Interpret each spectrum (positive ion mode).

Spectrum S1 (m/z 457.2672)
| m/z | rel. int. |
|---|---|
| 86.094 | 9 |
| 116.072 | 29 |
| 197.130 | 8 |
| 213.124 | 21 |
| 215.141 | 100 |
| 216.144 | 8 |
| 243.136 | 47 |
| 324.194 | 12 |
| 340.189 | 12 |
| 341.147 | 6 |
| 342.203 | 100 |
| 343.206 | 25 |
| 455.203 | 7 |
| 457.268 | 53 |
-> Ion C21H37N4O7+, likely [M+H]+ of C21H36N4O7; structure open. Class: Carboxylic acids and derivatives. RT 2.8 min.
Structure candidates for C21H36N4O7 [M+H]+, most likely first: CC(C)CC(NC(=O)C(N)CCC(=O)O)C(=O)NC(C(=O)N1CCCC1C(=O)O)C(C)C (in silico) 0.07; CCC(C)C(NC(=O)C(N)CCC(=O)O)C(=O)NC(C(=O)N1CCCC1C(=O)O)C(C)C (in silico) 0.06; not listed 0.87
Peak formulas, by exact mass: m/z 116.072 C5H10NO2+; m/z 197.130 C10H17N2O2+; m/z 213.124 C10H17N2O3+; m/z 215.141 C10H19N2O3+; m/z 243.136 C11H19N2O4+; m/z 324.194 C16H26N3O4+; m/z 340.189 C16H26N3O5+; m/z 341.147 C14H21N4O6+; m/z 342.203 C16H28N3O5+; m/z 457.268 precursor

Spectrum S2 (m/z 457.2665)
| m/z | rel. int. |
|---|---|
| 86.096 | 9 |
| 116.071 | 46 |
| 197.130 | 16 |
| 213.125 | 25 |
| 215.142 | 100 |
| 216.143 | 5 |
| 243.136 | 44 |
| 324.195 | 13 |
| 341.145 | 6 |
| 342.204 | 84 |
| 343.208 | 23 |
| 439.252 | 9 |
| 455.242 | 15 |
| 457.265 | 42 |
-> Ion C21H37N4O7+, likely [M+H]+ of C21H36N4O7; structure open. Class: Carboxylic acids and derivatives. RT 2.9 min.
Structure candidates for C21H36N4O7 [M+H]+, most likely first: CC(C)CC(NC(=O)C(N)CCC(=O)O)C(=O)NC(C(=O)N1CCCC1C(=O)O)C(C)C (in silico) 0.07; CCC(C)C(NC(=O)C(N)CCC(=O)O)C(=O)NC(C(=O)N1CCCC1C(=O)O)C(C)C (in silico) 0.06; not listed 0.87
Peak formulas, by exact mass: m/z 86.096 C5H12N+; m/z 116.071 C5H10NO2+; m/z 197.130 C10H17N2O2+; m/z 213.125 C10H17N2O3+; m/z 215.142 C10H19N2O3+; m/z 243.136 C11H19N2O4+; m/z 324.195 C16H26N3O4+; m/z 341.145 C14H21N4O6+; m/z 342.204 C16H28N3O5+; m/z 457.265 precursor

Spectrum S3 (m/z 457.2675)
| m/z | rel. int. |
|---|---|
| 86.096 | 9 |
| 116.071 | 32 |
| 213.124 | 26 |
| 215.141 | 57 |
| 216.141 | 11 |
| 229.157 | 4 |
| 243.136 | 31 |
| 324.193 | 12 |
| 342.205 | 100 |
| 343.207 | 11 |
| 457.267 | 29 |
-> Ion C21H37N4O7+, likely [M+H]+ of C21H36N4O7; structure open. Class: Carboxylic acids and derivatives. RT 2.9 min.
Structure candidates for C21H36N4O7 [M+H]+, most likely first: CC(C)CC(NC(=O)C(N)CCC(=O)O)C(=O)NC(C(=O)N1CCCC1C(=O)O)C(C)C (in silico) 0.07; CCC(C)C(NC(=O)C(N)CCC(=O)O)C(=O)NC(C(=O)N1CCCC1C(=O)O)C(C)C (in silico) 0.06; not listed 0.87
Peak formulas, by exact mass: m/z 86.096 C5H12N+; m/z 116.071 C5H10NO2+; m/z 213.124 C10H17N2O3+; m/z 215.141 C10H19N2O3+; m/z 243.136 C11H19N2O4+; m/z 324.193 C16H26N3O4+; m/z 342.205 C16H28N3O5+; m/z 457.267 precursor

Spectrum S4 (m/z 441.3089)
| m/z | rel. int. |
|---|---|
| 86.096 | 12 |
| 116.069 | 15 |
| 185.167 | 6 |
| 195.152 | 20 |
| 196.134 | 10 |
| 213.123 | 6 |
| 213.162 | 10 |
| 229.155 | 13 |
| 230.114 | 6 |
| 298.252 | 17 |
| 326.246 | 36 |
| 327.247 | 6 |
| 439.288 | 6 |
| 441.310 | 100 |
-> Ion C22H41N4O5+, likely [M+H]+ of C22H40N4O5; structure open. RT 2.9 min.
Peak formulas, by exact mass: m/z 86.096 C5H12N+; m/z 185.167 C10H21N2O+; m/z 196.134 C11H18NO2+; m/z 213.123 C10H17N2O3+; m/z 213.162 C11H21N2O2+; m/z 229.155 C11H21N2O3+; m/z 230.114 C9H16N3O4+; m/z 326.246 C17H32N3O3+; m/z 441.310 precursor

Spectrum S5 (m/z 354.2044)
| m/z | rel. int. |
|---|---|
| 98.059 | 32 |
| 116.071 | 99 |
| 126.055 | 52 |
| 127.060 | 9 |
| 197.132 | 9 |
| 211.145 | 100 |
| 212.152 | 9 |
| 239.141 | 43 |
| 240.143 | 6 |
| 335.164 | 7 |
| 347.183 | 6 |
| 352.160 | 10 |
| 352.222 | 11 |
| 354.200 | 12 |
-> Ion C17H28N3O5+, likely [M+H]+ of C17H27N3O5; structure open. Class: Carboxylic acids and derivatives. RT 2.9 min.
Structure candidates for C17H27N3O5 [M+H]+, most likely first: CCC(C)C(NC(=O)C1CCCN1C=O)C(=O)N1CCCC1C(=O)O (in silico) 0.12; CC(C)CC(NC(=O)C1CCCN1C=O)C(=O)N1CCCC1C(=O)O (in silico) 0.06; not listed 0.82
Peak formulas, by exact mass: m/z 98.059 C5H8NO+; m/z 116.071 C5H10NO2+; m/z 126.055 C6H8NO2+; m/z 197.132 C15H17+; m/z 211.145 C11H19N2O2+; m/z 239.141 C12H19N2O3+; m/z 354.200 precursor

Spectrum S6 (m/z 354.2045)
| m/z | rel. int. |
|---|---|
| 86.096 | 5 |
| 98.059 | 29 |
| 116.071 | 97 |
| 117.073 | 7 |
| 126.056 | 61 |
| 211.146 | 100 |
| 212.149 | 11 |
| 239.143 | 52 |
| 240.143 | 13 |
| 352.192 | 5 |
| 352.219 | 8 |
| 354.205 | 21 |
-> Ion C17H28N3O5+, likely [M+H]+ of C17H27N3O5; structure open. RT 2.9 min.
Structure candidates for C17H27N3O5 [M+H]+, most likely first: CCC(C)C(NC(=O)C1CCCN1C=O)C(=O)N1CCCC1C(=O)O (in silico) 0.12; CC(C)CC(NC(=O)C1CCCN1C=O)C(=O)N1CCCC1C(=O)O (in silico) 0.06; not listed 0.82
Peak formulas, by exact mass: m/z 86.096 C5H12N+; m/z 98.059 C5H8NO+; m/z 116.071 C5H10NO2+; m/z 126.056 C6H8NO2+; m/z 211.146 C11H19N2O2+; m/z 354.205 precursor

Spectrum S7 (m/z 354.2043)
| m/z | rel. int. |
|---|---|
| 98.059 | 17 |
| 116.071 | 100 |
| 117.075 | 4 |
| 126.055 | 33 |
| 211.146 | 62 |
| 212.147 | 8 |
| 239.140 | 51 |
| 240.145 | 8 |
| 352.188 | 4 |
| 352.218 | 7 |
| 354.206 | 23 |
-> Ion C17H28N3O5+, likely [M+H]+ of C17H27N3O5; structure open. Class: Carboxylic acids and derivatives. RT 2.9 min.
Structure candidates for C17H27N3O5 [M+H]+, most likely first: CCC(C)C(NC(=O)C1CCCN1C=O)C(=O)N1CCCC1C(=O)O (in silico) 0.12; CC(C)CC(NC(=O)C1CCCN1C=O)C(=O)N1CCCC1C(=O)O (in silico) 0.06; not listed 0.82
Peak formulas, by exact mass: m/z 98.059 C5H8NO+; m/z 116.071 C5H10NO2+; m/z 126.055 C6H8NO2+; m/z 211.146 C11H19N2O2+; m/z 239.140 C12H19N2O3+; m/z 354.206 precursor

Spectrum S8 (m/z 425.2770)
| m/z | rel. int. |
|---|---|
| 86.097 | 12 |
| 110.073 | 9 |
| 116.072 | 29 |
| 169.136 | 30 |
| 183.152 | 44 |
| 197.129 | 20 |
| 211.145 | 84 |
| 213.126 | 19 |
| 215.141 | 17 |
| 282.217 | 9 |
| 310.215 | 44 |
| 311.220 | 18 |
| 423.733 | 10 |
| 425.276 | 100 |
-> Ion C21H37N4O5+, likely [M+H]+ of C21H36N4O5; structure open. RT 3.0 min.
Structure candidates for C21H36N4O5 [M+H]+, most likely first: CC(C)CC(N)C(=O)N1CCCC1C(=O)NC(C(=O)N1CCCC1C(=O)O)C(C)C (in silico) 0.07; CCC(C)C(N)C(=O)N1CCCC1C(=O)NC(C(=O)N1CCCC1C(=O)O)C(C)C (in silico) 0.05; not listed 0.88
Peak formulas, by exact mass: m/z 86.097 C5H12N+; m/z 116.072 C5H10NO2+; m/z 197.129 C10H17N2O2+; m/z 211.145 C11H19N2O2+; m/z 215.141 C10H19N2O3+; m/z 282.217 C15H28N3O2+; m/z 310.215 C16H28N3O3+; m/z 425.276 precursor

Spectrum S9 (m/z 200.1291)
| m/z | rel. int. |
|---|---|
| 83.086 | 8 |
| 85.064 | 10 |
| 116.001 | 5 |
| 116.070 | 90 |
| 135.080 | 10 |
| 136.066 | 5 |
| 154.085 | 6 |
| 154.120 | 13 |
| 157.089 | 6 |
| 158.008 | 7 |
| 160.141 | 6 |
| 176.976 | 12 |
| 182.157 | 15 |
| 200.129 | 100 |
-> Ion C10H18NO3+, likely [M+H]+ of C10H17NO3; structure open. Class: Carboxylic acids and derivatives. RT 3.0 min.
Structure candidates for C10H17NO3 [M+H]+, most likely first: 1-(oxan-4-yl)pyrrolidine-2-carboxylic acid, O=C(O)C1CCCN1C1CCOCC1 0.13; not listed 0.87
Peak formulas, by exact mass: m/z 83.086 C6H11+; m/z 85.064 C5H9O+; m/z 116.070 C5H10NO2+ (C5H8O lost); m/z 135.080 C9H11O+ (CH7NO2 lost); m/z 200.129 precursor

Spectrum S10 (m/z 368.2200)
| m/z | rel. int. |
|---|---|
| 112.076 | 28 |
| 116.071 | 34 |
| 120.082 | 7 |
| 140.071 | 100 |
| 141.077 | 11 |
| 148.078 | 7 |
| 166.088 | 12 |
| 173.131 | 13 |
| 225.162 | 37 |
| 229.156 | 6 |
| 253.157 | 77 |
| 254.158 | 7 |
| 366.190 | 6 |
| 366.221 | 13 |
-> Ion C18H30N3O5+, likely [M+H]+ of C18H29N3O5; structure open. RT 3.1 min.
Structure candidates for C18H29N3O5 [M+H]+, most likely first: CCC(C)C(NC(=O)C1CCCN1C(C)=O)C(=O)N1CCCC1C(=O)O (in silico) 0.09; CC(=O)N1CCCC1C(=O)NC(CC(C)C)C(=O)N1CCCC1C(=O)O (in silico) 0.08; not listed 0.83
Peak formulas, by exact mass: m/z 112.076 C6H10NO+; m/z 116.071 C5H10NO2+; m/z 120.082 C8H10N+; m/z 140.071 C7H10NO2+; m/z 166.088 C9H12NO2+; m/z 225.162 C12H21N2O2+; m/z 229.156 C11H21N2O3+; m/z 253.157 C13H21N2O3+

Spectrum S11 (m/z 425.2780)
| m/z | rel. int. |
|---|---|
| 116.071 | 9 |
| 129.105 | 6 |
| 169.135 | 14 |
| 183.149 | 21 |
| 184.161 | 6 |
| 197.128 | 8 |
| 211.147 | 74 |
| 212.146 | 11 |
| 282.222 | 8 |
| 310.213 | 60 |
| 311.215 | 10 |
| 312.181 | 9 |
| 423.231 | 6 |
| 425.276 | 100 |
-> Ion C21H37N4O5+, likely [M+H]+ of C21H36N4O5; structure open. RT 3.1 min.
Structure candidates for C21H36N4O5 [M+H]+, most likely first: CC(C)CC(N)C(=O)N1CCCC1C(=O)NC(C(=O)N1CCCC1C(=O)O)C(C)C (in silico) 0.07; CCC(C)C(N)C(=O)N1CCCC1C(=O)NC(C(=O)N1CCCC1C(=O)O)C(C)C (in silico) 0.05; not listed 0.88
Peak formulas, by exact mass: m/z 116.071 C5H10NO2+; m/z 169.135 C9H17N2O+; m/z 183.149 C10H19N2O+; m/z 197.128 C10H17N2O2+; m/z 211.147 C11H19N2O2+; m/z 212.146 C15H18N+; m/z 282.222 C20H28N+; m/z 310.213 C16H28N3O3+; m/z 312.181 C16H26NO5+; m/z 425.276 precursor

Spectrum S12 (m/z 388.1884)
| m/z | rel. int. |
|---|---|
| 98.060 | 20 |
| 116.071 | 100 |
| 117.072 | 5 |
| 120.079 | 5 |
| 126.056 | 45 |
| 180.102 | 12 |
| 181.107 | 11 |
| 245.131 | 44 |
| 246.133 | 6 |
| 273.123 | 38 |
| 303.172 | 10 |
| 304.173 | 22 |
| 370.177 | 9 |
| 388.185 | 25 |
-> Ion C20H26N3O5+, likely [M+H]+ of C20H25N3O5; structure open. Class: Carboxylic acids and derivatives. RT 3.3 min.
Structure candidates for C20H25N3O5 [M+H]+, most likely first: O=CN1CCCC1C(=O)NC(Cc1ccccc1)C(=O)N1CCCC1C(=O)O (in silico) 0.20; not listed 0.80
Peak formulas, by exact mass: m/z 98.060 C5H8NO+; m/z 116.071 C5H10NO2+; m/z 126.056 C6H8NO2+; m/z 180.102 C10H14NO2+; m/z 181.107 C7H17O5+; m/z 245.131 C14H17N2O2+; m/z 273.123 C15H17N2O3+; m/z 303.172 C17H23N2O3+ (C3H3NO2 lost); m/z 370.177 C20H24N3O4+ (H2O lost); m/z 388.185 precursor

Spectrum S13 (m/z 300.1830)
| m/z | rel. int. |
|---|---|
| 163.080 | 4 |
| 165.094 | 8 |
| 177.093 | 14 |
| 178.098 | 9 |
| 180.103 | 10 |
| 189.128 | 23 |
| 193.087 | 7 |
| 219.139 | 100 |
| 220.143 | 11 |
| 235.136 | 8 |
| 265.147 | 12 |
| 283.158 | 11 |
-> Ion C15H26NO5+, likely [M+NH4]+ of C15H22O5; structure open. RT 3.3 min.
Peak formulas, by exact mass: m/z 180.103 C10H14NO2+; m/z 189.128 C13H17O+; m/z 219.139 C14H19O2+ (CH7NO3 lost); m/z 235.136 C14H19O3+ (CH7NO2 lost); m/z 265.147 C15H21O4+ (H2O + NH3 lost)

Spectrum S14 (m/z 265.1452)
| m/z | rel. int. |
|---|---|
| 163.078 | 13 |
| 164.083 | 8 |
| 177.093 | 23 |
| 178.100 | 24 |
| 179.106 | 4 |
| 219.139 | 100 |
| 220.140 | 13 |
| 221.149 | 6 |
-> Ion formula C15H21O4+; adduct and structure open. RT 3.3 min.
Peak formulas, by exact mass: m/z 177.093 C11H13O2+ (C4H8O2 lost); m/z 219.139 C14H19O2+ (CH2O2 lost)

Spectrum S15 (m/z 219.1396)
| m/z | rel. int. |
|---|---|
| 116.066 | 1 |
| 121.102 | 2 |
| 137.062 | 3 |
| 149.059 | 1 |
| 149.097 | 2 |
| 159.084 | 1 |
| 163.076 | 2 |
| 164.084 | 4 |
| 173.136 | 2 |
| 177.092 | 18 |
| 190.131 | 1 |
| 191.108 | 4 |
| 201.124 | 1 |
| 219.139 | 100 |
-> Ion formula C14H19O2+; adduct and structure open. RT 3.4 min.
Structure candidates for C14H18O2 [M+H]+, most likely first: 2,2,7,7-tetramethyl-3,6-dihydrofuro[3,2-g][1]benzofuran, CC1(C)Cc2ccc3c(c2O1)OC(C)(C)C3 0.11; 3,8-dimethyl-2,3,4,7,8,9-hexahydropyrano[2,3-g]chromene, CC1COc2cc3c(cc2C1)OCC(C)C3 0.05; 2,2-dimethyl-7-(2-methylprop-2-enoxy)-3H-1-benzofuran, C=C(C)COc1cccc2c1OC(C)(C)C2 0.04; not listed 0.80
Peak formulas, by exact mass: m/z 121.102 C9H13+ (C5H6O2 lost); m/z 149.059 C9H9O2+ (C5H10 lost); m/z 149.097 C10H13O+ (C4H6O lost); m/z 163.076 C10H11O2+ (C4H8 lost); m/z 177.092 C11H13O2+ (C3H6 lost); m/z 191.108 C12H15O2+ (C2H4 lost); m/z 219.139 precursor

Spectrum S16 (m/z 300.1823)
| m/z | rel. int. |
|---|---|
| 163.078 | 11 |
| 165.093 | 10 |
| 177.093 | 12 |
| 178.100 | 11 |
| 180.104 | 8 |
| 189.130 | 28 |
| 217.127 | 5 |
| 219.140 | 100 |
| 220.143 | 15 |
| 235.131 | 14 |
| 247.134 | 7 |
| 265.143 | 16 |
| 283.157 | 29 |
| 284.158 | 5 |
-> Ion C15H26NO5+, likely [M+NH4]+ of C15H22O5; structure open. RT 3.4 min.
Peak formulas, by exact mass: m/z 165.093 C10H13O2+; m/z 180.104 C10H14NO2+; m/z 219.140 C14H19O2+ (CH7NO3 lost); m/z 247.134 C15H19O3+ (2 H2O + NH3 lost); m/z 265.143 C15H21O4+ (H2O + NH3 lost); m/z 283.157 C15H23O5+ (NH3 lost)

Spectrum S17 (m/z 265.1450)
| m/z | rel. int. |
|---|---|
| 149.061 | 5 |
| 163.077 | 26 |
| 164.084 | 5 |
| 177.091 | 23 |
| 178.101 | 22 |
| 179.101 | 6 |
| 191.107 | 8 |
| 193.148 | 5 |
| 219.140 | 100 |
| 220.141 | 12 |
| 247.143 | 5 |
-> Ion formula C15H21O4+; adduct and structure open. RT 3.4 min.
Peak formulas, by exact mass: m/z 149.061 C9H9O2+; m/z 163.077 C10H11O2+; m/z 177.091 C11H13O2+ (C4H8O2 lost); m/z 191.107 C12H15O2+ (C3H6O2 lost); m/z 219.140 C14H19O2+ (CH2O2 lost)

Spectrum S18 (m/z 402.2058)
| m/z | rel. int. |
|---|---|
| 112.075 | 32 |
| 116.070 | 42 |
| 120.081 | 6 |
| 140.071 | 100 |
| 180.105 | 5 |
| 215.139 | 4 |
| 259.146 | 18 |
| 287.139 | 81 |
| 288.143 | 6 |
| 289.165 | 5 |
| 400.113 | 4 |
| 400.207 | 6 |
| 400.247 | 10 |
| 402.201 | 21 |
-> Ion C21H28N3O5+, likely [M+H]+ of C21H27N3O5; structure open. Class: Polypeptides. RT 3.4 min.
Structure candidates for C21H27N3O5 [M+H]+, most likely first: CC(=O)N1CCCC1C(=O)NC(Cc1ccccc1)C(=O)N1CCCC1C(=O)O (in silico) 0.23; not listed 0.77
Peak formulas, by exact mass: m/z 112.075 C6H10NO+; m/z 116.070 C5H10NO2+; m/z 120.081 C8H10N+; m/z 140.071 C7H10NO2+; m/z 215.139 C10H19N2O3+; m/z 259.146 C15H19N2O2+; m/z 287.139 C16H19N2O3+; m/z 402.201 precursor

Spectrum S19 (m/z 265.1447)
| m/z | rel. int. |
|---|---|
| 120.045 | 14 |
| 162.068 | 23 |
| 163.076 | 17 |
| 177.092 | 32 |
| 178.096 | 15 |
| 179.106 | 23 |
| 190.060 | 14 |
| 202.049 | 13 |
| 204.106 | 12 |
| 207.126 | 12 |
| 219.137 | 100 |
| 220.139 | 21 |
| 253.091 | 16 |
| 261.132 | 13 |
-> Ion formula C15H21O4+; adduct and structure open. RT 3.4 min.
Peak formulas, by exact mass: m/z 163.076 C10H11O2+; m/z 177.092 C11H13O2+ (C4H8O2 lost); m/z 179.106 C11H15O2+ (C4H6O2 lost); m/z 219.137 C14H19O2+ (CH2O2 lost)

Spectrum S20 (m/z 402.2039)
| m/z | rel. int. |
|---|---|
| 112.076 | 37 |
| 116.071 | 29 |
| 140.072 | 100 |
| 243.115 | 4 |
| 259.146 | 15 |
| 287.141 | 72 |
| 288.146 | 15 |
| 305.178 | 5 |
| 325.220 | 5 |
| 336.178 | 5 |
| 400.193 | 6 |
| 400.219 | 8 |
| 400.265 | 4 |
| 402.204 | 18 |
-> Ion C21H28N3O5+, likely [M+H]+ of C21H27N3O5; structure open. Class: Polypeptides. RT 3.5 min.
Structure candidates for C21H27N3O5 [M+H]+, most likely first: CC(=O)N1CCCC1C(=O)NC(Cc1ccccc1)C(=O)N1CCCC1C(=O)O (in silico) 0.23; not listed 0.77
Peak formulas, by exact mass: m/z 112.076 C6H10NO+; m/z 116.071 C5H10NO2+; m/z 140.072 C7H10NO2+; m/z 243.115 C14H15N2O2+; m/z 259.146 C15H19N2O2+; m/z 287.141 C16H19N2O3+; m/z 305.178 C18H25O4+ (C3H3N3O lost); m/z 402.204 precursor

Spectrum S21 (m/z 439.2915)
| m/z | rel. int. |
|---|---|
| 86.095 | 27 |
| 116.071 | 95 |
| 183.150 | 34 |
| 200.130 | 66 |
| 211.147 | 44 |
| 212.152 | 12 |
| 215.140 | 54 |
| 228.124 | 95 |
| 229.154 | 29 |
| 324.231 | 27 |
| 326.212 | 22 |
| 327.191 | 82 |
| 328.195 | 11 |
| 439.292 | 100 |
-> Ion C22H39N4O5+, likely [M+H]+ of C22H38N4O5; structure open. RT 3.5 min.
Peak formulas, by exact mass: m/z 116.071 C5H10NO2+; m/z 183.150 C10H19N2O+; m/z 200.130 C10H18NO3+; m/z 211.147 C11H19N2O2+; m/z 215.140 C10H19N2O3+; m/z 228.124 C11H18NO4+; m/z 229.154 C11H21N2O3+; m/z 324.231 C17H30N3O3+; m/z 326.212 C21H28NO2+; m/z 327.191 C16H27N2O5+; m/z 439.292 precursor

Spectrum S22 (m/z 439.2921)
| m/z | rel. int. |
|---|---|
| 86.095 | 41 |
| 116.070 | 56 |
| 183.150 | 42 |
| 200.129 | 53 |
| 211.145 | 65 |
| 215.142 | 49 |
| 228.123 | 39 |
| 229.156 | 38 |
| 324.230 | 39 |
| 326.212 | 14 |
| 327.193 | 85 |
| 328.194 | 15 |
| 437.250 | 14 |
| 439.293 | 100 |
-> Ion C22H39N4O5+, likely [M+H]+ of C22H38N4O5; structure open. Class: Polypeptides. RT 3.5 min.
Structure candidates for C22H38N4O5 [M+H]+, most likely first: CCC(C)C(N)C(=O)N1CCCC1C(=O)NC(CC(C)C)C(=O)N1CCCC1C(=O)O (in silico) 0.05; CC(C)CC(N)C(=O)N1CCCC1C(=O)NC(CC(C)C)C(=O)N1CCCC1C(=O)O (in silico) 0.04; CCC(C)C(NC(=O)C1CCCN1C(=O)C(N)CC(C)C)C(=O)N1CCCC1C(=O)O (in silico) 0.03; not listed 0.88
Peak formulas, by exact mass: m/z 183.150 C10H19N2O+; m/z 200.129 C10H18NO3+; m/z 211.145 C11H19N2O2+; m/z 215.142 C10H19N2O3+; m/z 228.123 C11H18NO4+; m/z 229.156 C11H21N2O3+; m/z 324.230 C17H30N3O3+; m/z 326.212 C21H28NO2+; m/z 327.193 C16H27N2O5+; m/z 439.293 precursor

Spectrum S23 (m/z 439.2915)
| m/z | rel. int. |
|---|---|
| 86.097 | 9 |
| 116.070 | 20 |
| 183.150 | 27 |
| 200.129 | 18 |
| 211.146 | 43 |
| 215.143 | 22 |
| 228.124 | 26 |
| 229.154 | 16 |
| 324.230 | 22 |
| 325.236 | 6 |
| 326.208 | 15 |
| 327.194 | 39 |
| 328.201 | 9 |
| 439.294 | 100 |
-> Ion C22H39N4O5+, likely [M+H]+ of C22H38N4O5; structure open. Class: Polypeptides. RT 3.5 min.
Structure candidates for C22H38N4O5 [M+H]+, most likely first: CCC(C)C(N)C(=O)N1CCCC1C(=O)NC(CC(C)C)C(=O)N1CCCC1C(=O)O (in silico) 0.05; CC(C)CC(N)C(=O)N1CCCC1C(=O)NC(CC(C)C)C(=O)N1CCCC1C(=O)O (in silico) 0.04; CCC(C)C(NC(=O)C1CCCN1C(=O)C(N)CC(C)C)C(=O)N1CCCC1C(=O)O (in silico) 0.03; not listed 0.88
Peak formulas, by exact mass: m/z 86.097 C5H12N+; m/z 183.150 C10H19N2O+; m/z 200.129 C10H18NO3+; m/z 211.146 C11H19N2O2+; m/z 228.124 C11H18NO4+; m/z 229.154 C11H21N2O3+; m/z 324.230 C17H30N3O3+; m/z 326.208 C16H28N3O4+; m/z 439.294 precursor

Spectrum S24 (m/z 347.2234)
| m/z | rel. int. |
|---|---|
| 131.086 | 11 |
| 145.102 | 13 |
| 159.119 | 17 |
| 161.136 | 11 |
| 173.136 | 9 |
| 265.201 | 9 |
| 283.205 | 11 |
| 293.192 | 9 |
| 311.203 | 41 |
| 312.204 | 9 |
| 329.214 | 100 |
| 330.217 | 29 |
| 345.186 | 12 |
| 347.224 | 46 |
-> Ion formula C21H31O4+; adduct and structure open. RT 3.6 min.
Structure candidates, most likely first: CC12CCC(O)CC1=CCC1C2CCC2(C)C1CC1OC12C(=O)CO as [M+H]+ 0.23; CC12CCC(O)CC1=CCC1C2CCC2(C)C3C4COC12OC3CO4 as [M+H]+ 0.10; 3a,11b,21-Trihydroxy-20-oxo-5b-pregnan-18-al, CC12CCC(O)CC1CCC1C2C(O)CC2(C=O)C(C(=O)CO)CCC12 as [M+H-H2O]+ 0.04; not listed 0.63
Peak formulas, by exact mass: m/z 131.086 C10H11+; m/z 145.102 C11H13+; m/z 159.119 C12H15+; m/z 283.205 C20H27O+ (CH2O2 + H2O lost); m/z 293.192 C21H25O+ (3 H2O lost); m/z 311.203 C21H27O2+ (2 H2O lost); m/z 329.214 C21H29O3+ (H2O lost); m/z 347.224 precursor

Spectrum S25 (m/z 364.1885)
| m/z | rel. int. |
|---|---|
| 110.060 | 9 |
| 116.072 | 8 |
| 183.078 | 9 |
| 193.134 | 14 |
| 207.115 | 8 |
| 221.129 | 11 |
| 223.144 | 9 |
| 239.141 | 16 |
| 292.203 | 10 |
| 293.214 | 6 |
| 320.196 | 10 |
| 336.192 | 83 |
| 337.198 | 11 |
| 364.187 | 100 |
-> Ion formula C18H26N3O5+; adduct and structure open. RT 3.6 min.
Peak formulas, by exact mass: m/z 110.060 C6H8NO+; m/z 116.072 C5H10NO2+; m/z 183.078 C8H11N2O3+; m/z 193.134 C11H17N2O+; m/z 207.115 C11H15N2O2+; m/z 221.129 C12H17N2O2+; m/z 223.144 C12H19N2O2+; m/z 239.141 C12H19N2O3+; m/z 292.203 C16H26N3O2+ (C2O3 lost); m/z 320.196 C17H26N3O3+ (CO2 lost); m/z 336.192 C17H26N3O4+ (CO lost); m/z 364.187 precursor

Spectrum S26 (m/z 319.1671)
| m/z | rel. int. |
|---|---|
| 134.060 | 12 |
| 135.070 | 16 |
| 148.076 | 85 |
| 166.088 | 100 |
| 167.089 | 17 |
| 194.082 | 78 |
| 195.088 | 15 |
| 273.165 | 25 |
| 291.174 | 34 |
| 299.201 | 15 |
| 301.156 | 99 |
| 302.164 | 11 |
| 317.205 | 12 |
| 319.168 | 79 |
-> Ion C17H23N2O4+, likely [M+H]+ of C17H22N2O4; structure open. RT 3.7 min.
Peak formulas, by exact mass: m/z 134.060 C8H8NO+; m/z 148.076 C9H10NO+; m/z 166.088 C9H12NO2+; m/z 194.082 C10H12NO3+; m/z 291.174 C16H23N2O3+ (CO lost); m/z 301.156 C17H21N2O3+ (H2O lost); m/z 319.168 precursor

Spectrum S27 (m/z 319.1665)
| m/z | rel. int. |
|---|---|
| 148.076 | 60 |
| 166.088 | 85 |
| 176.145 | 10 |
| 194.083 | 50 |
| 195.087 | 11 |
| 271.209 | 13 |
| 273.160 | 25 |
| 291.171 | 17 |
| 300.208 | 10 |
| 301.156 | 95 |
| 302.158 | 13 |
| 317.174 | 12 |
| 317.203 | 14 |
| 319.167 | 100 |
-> Ion C17H23N2O4+, likely [M+H]+ of C17H22N2O4; structure open. RT 3.7 min.
Peak formulas, by exact mass: m/z 148.076 C9H10NO+; m/z 166.088 C9H12NO2+; m/z 176.145 C12H18N+; m/z 194.083 C10H12NO3+; m/z 273.160 C16H21N2O2+ (CH2O2 lost); m/z 291.171 C16H23N2O3+ (CO lost); m/z 301.156 C17H21N2O3+ (H2O lost); m/z 319.167 precursor

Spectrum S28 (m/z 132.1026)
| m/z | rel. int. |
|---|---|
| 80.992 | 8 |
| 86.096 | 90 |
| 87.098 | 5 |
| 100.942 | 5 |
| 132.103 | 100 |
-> Ion C6H14NO2+, likely [M+H]+ of C6H13NO2; structure open. Class: Carboxylic acids and derivatives. RT 3.8 min.
Structure candidates for C6H13NO2 [M+H]+, most likely first: Leucine, CC(C)CC(N)C(=O)O 0.30; not listed 0.70
Peak formulas, by exact mass: m/z 86.096 C5H12N+ (CH2O2 lost); m/z 132.103 precursor

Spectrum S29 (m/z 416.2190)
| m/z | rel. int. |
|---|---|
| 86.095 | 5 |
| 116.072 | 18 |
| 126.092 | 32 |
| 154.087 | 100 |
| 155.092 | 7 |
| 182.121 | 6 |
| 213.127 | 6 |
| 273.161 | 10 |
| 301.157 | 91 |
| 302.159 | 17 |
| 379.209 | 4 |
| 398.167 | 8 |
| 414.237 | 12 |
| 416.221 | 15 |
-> Ion C22H30N3O5+, likely [M+H]+ of C22H29N3O5; structure open. RT 3.8 min.
Peak formulas, by exact mass: m/z 86.095 C5H12N+; m/z 116.072 C5H10NO2+; m/z 126.092 C7H12NO+; m/z 154.087 C8H12NO2+; m/z 213.127 C15H17O+; m/z 273.161 C16H21N2O2+; m/z 301.157 C17H21N2O3+; m/z 416.221 precursor

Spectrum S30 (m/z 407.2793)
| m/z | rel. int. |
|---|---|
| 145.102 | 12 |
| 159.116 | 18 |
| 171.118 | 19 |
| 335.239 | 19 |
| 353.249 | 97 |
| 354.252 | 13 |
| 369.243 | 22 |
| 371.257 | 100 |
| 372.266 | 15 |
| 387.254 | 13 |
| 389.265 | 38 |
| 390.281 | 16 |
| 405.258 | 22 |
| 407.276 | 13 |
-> Ion formula C24H39O5+; adduct and structure open. RT 3.8 min.
Peak formulas, by exact mass: m/z 145.102 C11H13+; m/z 159.116 C12H15+; m/z 171.118 C13H15+; m/z 335.239 C24H31O+ (H8O4 lost); m/z 353.249 C24H33O2+ (3 H2O lost); m/z 371.257 C24H35O3+ (2 H2O lost)

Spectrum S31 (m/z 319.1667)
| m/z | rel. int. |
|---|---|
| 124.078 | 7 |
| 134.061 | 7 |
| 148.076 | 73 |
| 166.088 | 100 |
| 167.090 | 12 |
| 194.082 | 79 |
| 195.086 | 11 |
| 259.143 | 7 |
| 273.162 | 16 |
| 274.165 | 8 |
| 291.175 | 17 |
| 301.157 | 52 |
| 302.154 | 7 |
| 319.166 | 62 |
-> Ion C17H23N2O4+, likely [M+H]+ of C17H22N2O4; structure open. RT 3.8 min.
Peak formulas, by exact mass: m/z 134.061 C8H8NO+; m/z 148.076 C9H10NO+; m/z 166.088 C9H12NO2+; m/z 194.082 C10H12NO3+; m/z 259.143 C15H19N2O2+ (C2H4O2 lost); m/z 273.162 C16H21N2O2+ (CH2O2 lost); m/z 301.157 C17H21N2O3+ (H2O lost); m/z 319.166 precursor

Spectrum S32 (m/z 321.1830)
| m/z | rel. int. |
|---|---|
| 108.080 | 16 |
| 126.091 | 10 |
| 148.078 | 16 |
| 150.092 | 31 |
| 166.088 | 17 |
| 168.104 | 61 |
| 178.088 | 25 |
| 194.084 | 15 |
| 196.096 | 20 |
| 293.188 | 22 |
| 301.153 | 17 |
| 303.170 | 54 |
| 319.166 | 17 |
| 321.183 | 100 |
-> Ion C17H25N2O4+, likely [M+H]+ of C17H24N2O4; structure open. RT 3.9 min.
Peak formulas, by exact mass: m/z 126.091 C7H12NO+; m/z 148.078 C9H10NO+; m/z 150.092 C9H12NO+; m/z 166.088 C9H12NO2+; m/z 168.104 C9H14NO2+; m/z 178.088 C10H12NO2+; m/z 196.096 C10H14NO3+; m/z 293.188 C16H25N2O3+ (CO lost); m/z 303.170 C17H23N2O3+ (H2O lost); m/z 321.183 precursor

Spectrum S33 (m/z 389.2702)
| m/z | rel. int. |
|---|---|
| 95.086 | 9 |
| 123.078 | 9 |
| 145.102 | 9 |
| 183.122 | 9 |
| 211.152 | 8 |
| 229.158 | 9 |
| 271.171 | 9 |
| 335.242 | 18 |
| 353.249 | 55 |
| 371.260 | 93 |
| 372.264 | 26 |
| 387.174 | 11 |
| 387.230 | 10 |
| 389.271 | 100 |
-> Ion formula C24H37O4+; adduct and structure open. Class: Steroids and steroid derivatives. RT 3.9 min.
Structure candidates, most likely first: 3beta-Hydroxy-11-oxo-5beta-chol-8-en-24-oic Acid, CC(CCC(=O)O)C1CCC2C3=C(C(=O)CC21C)C1(C)CCC(O)CC1CC3 as [M+H]+ 0.04; 3,12-Diketocholanic acid, CC(CCC(=O)O)C1CCC2C3CCC4CC(=O)CCC4(C)C3CC(=O)C12C as [M+H]+ 0.04; 3beta,7alpha,12alpha-Trihydroxychol-5-en-24-oic Acid, CC(CCC(=O)O)C1CCC2C3C(O)C=C4CC(O)CCC4(C)C3CC(O)C12C as [M+H-H2O]+ 0.03; not listed 0.89
Peak formulas, by exact mass: m/z 95.086 C7H11+; m/z 145.102 C11H13+; m/z 229.158 C16H21O+; m/z 271.171 C18H23O2+; m/z 353.249 C24H33O2+ (2 H2O lost); m/z 371.260 C24H35O3+ (H2O lost); m/z 389.271 precursor

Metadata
Sample origin: Mus musculus
Mass spectrometer: maXis
Study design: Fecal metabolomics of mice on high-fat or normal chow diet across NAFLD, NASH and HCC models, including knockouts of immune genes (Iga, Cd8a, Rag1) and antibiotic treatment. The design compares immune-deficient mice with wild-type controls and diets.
Antibiotics: none
Health: NASH, obese, no IgM
Method: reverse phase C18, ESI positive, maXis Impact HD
Extract: ethanol-water (9:1)
Material: feces
Treatment: high-fat diet
Strain: C57Bl/6
Time: 11 months
Project: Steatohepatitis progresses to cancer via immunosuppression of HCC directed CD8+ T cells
